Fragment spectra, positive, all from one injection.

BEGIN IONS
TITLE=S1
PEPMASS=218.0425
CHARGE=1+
57.0701 5
128.9512 7
136.0395 22 C7H6NO2+ loss of C2H3NaO2
146.9612 5
160.0397 6 C9H6NO2+ loss of H3NaO2
163.0748 5
176.9720 26
178.0500 100 C9H8NO3+ loss of HNaO
189.0903 7
191.0705 30
194.9438 11
194.9827 15
201.0547 11
218.0429 48 precursor
END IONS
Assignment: Ion C9H9NNaO4+, likely [M+Na]+ of C9H9NO4; structure open. Eluted at 1.1 min.
Candidates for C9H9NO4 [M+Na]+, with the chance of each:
- N-Acetyl Mesalazine, CC(=O)Nc1ccc(O)c(C(=O)O)c1, p=21%
- 4-acetamidosalicylic acid, CC(=O)Nc1ccc(C(=O)O)c(O)c1, p=5%
- 3-Acetamido-4-hydroxybenzoic acid, CC(=O)Nc1cc(C(=O)O)ccc1O, p=4%
- 4-acetamido-3-hydroxybenzoic acid, CC(=O)Nc1ccc(C(=O)O)cc1O, p=3%
- other, p=67%

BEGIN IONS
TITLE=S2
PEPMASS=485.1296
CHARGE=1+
69.0337 18 C4H5O+
83.0492 11 C5H7O+
102.0915 9
111.0442 21 C6H7O2+
129.0548 12 C6H9O3+
147.0656 9 C6H11O4+
197.0809 11 C10H13O4+
219.0651 7 C12H11O4+
231.0654 100 C13H11O4+
232.0698 8
247.0601 17 C13H11O5+
259.0605 28 C14H11O5+
275.0555 21 C14H11O6+
303.0502 16 C15H11O7+
END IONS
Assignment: Ion C21H25O13+, likely [M+H]+ of C21H24O13; structure open. Eluted at 2.6 min.

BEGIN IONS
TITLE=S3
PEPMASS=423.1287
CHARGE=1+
69.0336 91 C4H5O+
83.0492 65 C5H7O+
99.0441 38 C5H7O2+
111.0442 79 C6H7O2+
129.0547 75 C6H9O3+
203.0703 58 C12H11O3+
205.0861 67 C12H13O3+
207.0653 45 C11H11O4+
221.0809 100 C12H13O4+
231.0653 44 C13H11O4+
249.0760 40 C13H13O5+
259.0603 63 C14H11O5+
277.0708 52 C14H13O6+
423.1268 56 precursor
END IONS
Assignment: Composition C20H23O10+; not identified further. Eluted at 2.7 min.

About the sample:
Source: Alternaria
MS platform: Q Exactive
Study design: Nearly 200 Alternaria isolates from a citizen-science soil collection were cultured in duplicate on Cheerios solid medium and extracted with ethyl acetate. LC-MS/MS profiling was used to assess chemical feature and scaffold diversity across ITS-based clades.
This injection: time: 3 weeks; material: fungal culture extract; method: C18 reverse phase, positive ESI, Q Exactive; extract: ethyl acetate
Data set: Chemical and Genetic Fungal Diversity
Tags: LCMS, ALTERNARIA
